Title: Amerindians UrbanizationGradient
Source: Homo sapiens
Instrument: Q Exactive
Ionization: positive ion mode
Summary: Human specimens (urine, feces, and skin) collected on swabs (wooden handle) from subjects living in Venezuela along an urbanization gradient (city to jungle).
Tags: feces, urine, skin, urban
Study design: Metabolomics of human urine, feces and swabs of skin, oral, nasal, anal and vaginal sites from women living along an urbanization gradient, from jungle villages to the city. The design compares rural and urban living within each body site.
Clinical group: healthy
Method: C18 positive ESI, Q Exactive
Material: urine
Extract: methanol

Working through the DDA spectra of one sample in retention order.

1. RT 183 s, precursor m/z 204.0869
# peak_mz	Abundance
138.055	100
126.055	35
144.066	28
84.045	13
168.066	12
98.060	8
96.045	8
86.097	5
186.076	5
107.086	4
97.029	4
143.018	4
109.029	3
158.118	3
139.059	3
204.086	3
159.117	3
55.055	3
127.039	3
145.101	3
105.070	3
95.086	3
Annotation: Composition C8H14NO5+; not identified further.
Annotated peaks: 84.045 C4H6NO+; 86.097 C5H12N+; 96.045 C5H6NO+; 98.060 C5H8NO+; 126.055 C6H8NO2+ (loss of C2H6O3); 138.055 C7H8NO2+ (loss of CH6O3); 144.066 C6H10NO3+ (loss of C2H4O2); 168.066 C8H10NO3+ (loss of 2 H2O); 186.076 C8H12NO4+ (loss of H2O); 204.086 precursor

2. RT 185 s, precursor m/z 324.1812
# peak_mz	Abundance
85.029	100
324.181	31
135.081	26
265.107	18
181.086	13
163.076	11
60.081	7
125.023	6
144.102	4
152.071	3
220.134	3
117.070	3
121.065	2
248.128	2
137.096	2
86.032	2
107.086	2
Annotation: Composition C17H26NO5+; not identified further.
Annotated peaks: 60.081 C3H10N+; 85.029 C4H5O2+; 125.023 C6H5O3+; 135.081 C9H11O+; 163.076 C10H11O2+; 181.086 C10H13O3+; 265.107 C14H17O5+ (loss of C3H9N); 324.181 precursor

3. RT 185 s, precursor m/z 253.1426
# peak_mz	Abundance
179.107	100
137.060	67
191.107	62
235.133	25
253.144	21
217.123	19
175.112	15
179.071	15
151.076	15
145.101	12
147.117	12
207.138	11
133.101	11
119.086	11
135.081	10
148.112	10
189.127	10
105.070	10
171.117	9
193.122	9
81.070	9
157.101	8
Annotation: Ion C14H21O4+, likely [M+H]+ of C14H20O4; structure open.
Annotated peaks: 81.070 C6H9+; 105.070 C8H9+; 119.086 C9H11+; 133.101 C10H13+; 135.081 C9H11O+; 137.060 C8H9O2+; 145.101 C11H13+; 147.117 C11H15+; 151.076 C9H11O2+; 157.101 C12H13+ (loss of C2H8O4); 171.117 C13H15+ (loss of CH6O4); 175.112 C12H15O+ (loss of C2H6O3); 179.071 C10H11O3+ (loss of C4H10O); 179.107 C11H15O2+ (loss of C3H6O2); 189.127 C13H17O+ (loss of CH2O2 + H2O); 191.107 C12H15O2+ (loss of C2H6O2); 193.122 C12H17O2+ (loss of C2H4O2); 207.138 C13H19O2+ (loss of CH2O2); 217.123 C14H17O2+ (loss of 2 H2O); 235.133 C14H19O3+ (loss of H2O); 253.144 precursor

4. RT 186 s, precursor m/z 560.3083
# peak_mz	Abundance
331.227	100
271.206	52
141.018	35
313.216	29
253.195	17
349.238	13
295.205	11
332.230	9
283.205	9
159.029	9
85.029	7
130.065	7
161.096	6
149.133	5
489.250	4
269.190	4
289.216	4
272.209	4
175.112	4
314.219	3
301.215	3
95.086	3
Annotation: Ion C27H46NO11+, likely [M+NH4]+ of C27H42O11; structure open.
Ranked candidates for C27H42O11 [M+NH4]+: Cortolone-3-glucuronide, CC12CC(OC3OC(C(=O)O)C(O)C(O)C3O)CCC1CCC1C2C(=O)CC2(C)C1CCC2(O)C(O)CO (0.44); CC12CCC(OC3OC(C(=O)O)C(O)C(O)C3O)CC1CCC1C2C(=O)CC2(C)C1CCC2(O)C(O)CO (0.18); other (0.38)
Annotated peaks: 85.029 C4H5O2+; 141.018 C6H5O4+; 149.133 C11H17+; 159.029 C6H7O5+; 161.096 C11H13O+; 253.195 C19H25+; 269.190 C19H25O+; 271.206 C19H27O+; 283.205 C20H27O+; 295.205 C21H27O+; 331.227 C21H31O3+; 349.238 C21H33O4+; 489.250 C27H37O8+ (loss of H9NO3)

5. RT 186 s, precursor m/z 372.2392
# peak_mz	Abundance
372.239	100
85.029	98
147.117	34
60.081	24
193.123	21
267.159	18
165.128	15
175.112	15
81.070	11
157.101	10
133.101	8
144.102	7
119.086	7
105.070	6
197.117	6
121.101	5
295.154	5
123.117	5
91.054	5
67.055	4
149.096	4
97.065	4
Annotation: Level 3: CAR 12:2;O2 | C19H33NO6 | [M+H]+.
Annotated peaks: 60.081 C3H10N+; 67.055 C5H7+; 81.070 C6H9+; 85.029 C4H5O2+; 91.054 C7H7+; 97.065 C6H9O+; 105.070 C8H9+; 119.086 C9H11+; 121.101 C9H13+; 123.117 C9H15+; 133.101 C10H13+; 144.102 C7H14NO2+; 147.117 C11H15+; 149.096 C10H13O+; 157.101 C12H13+; 165.128 C11H17O+; 175.112 C12H15O+; 193.123 C12H17O2+; 197.117 C11H17O3+; 267.159 C15H23O4+; 295.154 C16H23O5+ (loss of C3H11NO); 372.239 precursor

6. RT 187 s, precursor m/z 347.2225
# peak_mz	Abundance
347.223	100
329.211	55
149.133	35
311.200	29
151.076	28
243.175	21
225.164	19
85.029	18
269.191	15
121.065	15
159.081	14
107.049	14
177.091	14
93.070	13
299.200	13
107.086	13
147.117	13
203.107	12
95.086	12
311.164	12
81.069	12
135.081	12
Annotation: Composition C21H31O4+; not identified further.
Annotated peaks: 81.069 C6H9+; 85.029 C4H5O2+; 93.070 C7H9+; 95.086 C7H11+; 107.049 C7H7O+; 107.086 C8H11+; 121.065 C8H9O+; 135.081 C9H11O+; 147.117 C11H15+; 149.133 C11H17+; 151.076 C9H11O2+; 159.081 C11H11O+; 177.091 C11H13O2+; 203.107 C13H15O2+; 225.164 C17H21+; 243.175 C17H23O+; 269.191 C19H25O+ (loss of C2H6O3); 299.200 C20H27O2+ (loss of CH4O2); 311.200 C21H27O2+ (loss of 2 H2O); 329.211 C21H29O3+ (loss of H2O); 347.223 precursor

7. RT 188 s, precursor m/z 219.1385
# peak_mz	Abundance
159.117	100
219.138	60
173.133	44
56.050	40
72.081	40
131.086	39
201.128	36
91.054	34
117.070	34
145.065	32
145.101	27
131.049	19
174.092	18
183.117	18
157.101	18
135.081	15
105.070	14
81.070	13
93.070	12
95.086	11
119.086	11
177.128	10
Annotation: Composition C14H19O2+; not identified further.
Annotated peaks: 81.070 C6H9+; 91.054 C7H7+; 93.070 C7H9+; 95.086 C7H11+; 105.070 C8H9+; 117.070 C9H9+; 119.086 C9H11+; 131.049 C9H7O+ (loss of C5H12O); 131.086 C10H11+ (loss of C4H8O2); 135.081 C9H11O+ (loss of C5H8O); 145.065 C10H9O+ (loss of C4H10O); 145.101 C11H13+ (loss of C3H6O2); 157.101 C12H13+ (loss of C2H6O2); 159.117 C12H15+ (loss of C2H4O2); 173.133 C13H17+ (loss of CH2O2); 177.128 C12H17O+ (loss of C2H2O); 183.117 C14H15+ (loss of 2 H2O); 201.128 C14H17O+ (loss of H2O); 219.138 precursor

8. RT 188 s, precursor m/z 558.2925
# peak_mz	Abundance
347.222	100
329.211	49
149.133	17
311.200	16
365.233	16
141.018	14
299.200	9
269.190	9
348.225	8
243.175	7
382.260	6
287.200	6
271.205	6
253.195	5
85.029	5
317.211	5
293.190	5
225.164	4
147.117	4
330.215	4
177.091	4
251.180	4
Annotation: Ion C27H44NO11+, likely [M+NH4]+ of C27H40O11; structure open. Class: Steroids and steroid derivatives.
Ranked candidates for C27H40O11 [M+NH4]+: CC12CCC(OC3OC(C(=O)O)C(O)C(O)C3O)CC1CCC1C2C(=O)CC2(C)C1CCC2(O)C(=O)CO (0.18); CC12CCC(O)CC1CCC1C2C(=O)CC2(C)C1CCC2(O)C(=O)COC1OC(C(=O)O)C(O)C(O)C1O (0.18); Tetrahydroaldosterone-3-glucuronide, CC12CCC(OC3OC(C(=O)O)C(O)C(O)C3O)CC1CCC1C2C2CC3(C(O)O2)C(C(=O)CO)CCC13 (0.03); other (0.61)
Annotated peaks: 85.029 C4H5O2+; 141.018 C6H5O4+; 147.117 C11H15+; 149.133 C11H17+; 225.164 C17H21+; 243.175 C17H23O+; 253.195 C19H25+; 269.190 C19H25O+; 271.205 C19H27O+; 287.200 C19H27O2+; 293.190 C21H25O+; 299.200 C20H27O2+; 317.211 C20H29O3+; 329.211 C21H29O3+; 347.222 C21H31O4+; 365.233 C21H33O5+; 382.260 C21H36NO5+

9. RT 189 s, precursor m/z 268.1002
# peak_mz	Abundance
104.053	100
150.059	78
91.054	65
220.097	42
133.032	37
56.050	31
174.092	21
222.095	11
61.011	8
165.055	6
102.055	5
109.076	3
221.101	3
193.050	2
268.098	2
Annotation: C13H17NO3S, [M+H]+, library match (level 2). SMILES CSCCC(NC(=O)Cc1ccccc1)C(=O)O.
Annotated peaks: 56.050 C3H6N+; 61.011 C2H5S+; 91.054 C7H7+ benzyl/tropylium; 102.055 C4H8NO2+; 104.053 C4H10NS+; 133.032 C5H9O2S+ (piece *C(CCSC)C(=O)O); 150.059 C5H12NO2S+ (piece *NC(CCSC)C(=O)O); 174.092 C11H12NO+ (loss of C2H6O2S); 220.097 C12H14NO3+ (loss of CH4S); 222.095 C12H16NOS+ (loss of CH2O2); 268.098 precursor

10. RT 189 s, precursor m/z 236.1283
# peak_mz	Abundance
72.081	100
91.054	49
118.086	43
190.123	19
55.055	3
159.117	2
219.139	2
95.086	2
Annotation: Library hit: CC(C)C(NC(=O)Cc1ccccc1)C(=O)O; C13H17NO3; [M+H]+.
Annotated peaks: 55.055 C4H7+; 72.081 C4H10N+ valine immonium; 91.054 C7H7+ benzyl/tropylium; 118.086 C5H12NO2+ (piece *NC(C(=O)O)C(C)C); 190.123 C12H16NO+ (loss of CH2O2)

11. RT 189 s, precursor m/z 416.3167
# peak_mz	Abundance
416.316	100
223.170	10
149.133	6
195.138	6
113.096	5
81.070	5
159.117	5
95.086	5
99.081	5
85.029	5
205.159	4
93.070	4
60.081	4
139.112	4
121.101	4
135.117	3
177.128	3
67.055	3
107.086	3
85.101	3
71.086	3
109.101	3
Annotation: Composition C26H42NO3+; not identified further.
Annotated peaks: 60.081 C3H10N+; 67.055 C5H7+; 71.086 C5H11+; 81.070 C6H9+; 85.029 C4H5O2+; 85.101 C6H13+; 93.070 C7H9+; 95.086 C7H11+; 99.081 C6H11O+; 107.086 C8H11+; 109.101 C8H13+; 113.096 C7H13O+; 121.101 C9H13+; 135.117 C10H15+; 139.112 C9H15O+; 149.133 C11H17+; 159.117 C12H15+; 177.128 C12H17O+; 195.138 C12H19O2+; 205.159 C14H21O+; 223.170 C14H23O2+; 416.316 precursor

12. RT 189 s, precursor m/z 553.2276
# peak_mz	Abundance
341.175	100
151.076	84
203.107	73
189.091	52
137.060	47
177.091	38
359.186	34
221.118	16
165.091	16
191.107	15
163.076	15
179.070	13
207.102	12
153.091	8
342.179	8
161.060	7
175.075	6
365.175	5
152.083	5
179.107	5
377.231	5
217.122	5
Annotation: Ion C27H37O12+, likely [M+H]+ of C27H36O12; structure open.
Annotated peaks: 137.060 C8H9O2+; 151.076 C9H11O2+; 153.091 C9H13O2+; 161.060 C10H9O2+; 163.076 C10H11O2+; 165.091 C10H13O2+; 175.075 C11H11O2+; 177.091 C11H13O2+; 179.070 C10H11O3+; 179.107 C11H15O2+; 189.091 C12H13O2+; 191.107 C12H15O2+; 203.107 C13H15O2+; 207.102 C12H15O3+; 217.122 C14H17O2+; 221.118 C13H17O3+; 341.175 C21H25O4+; 359.186 C21H27O5+; 377.231 C22H33O5+
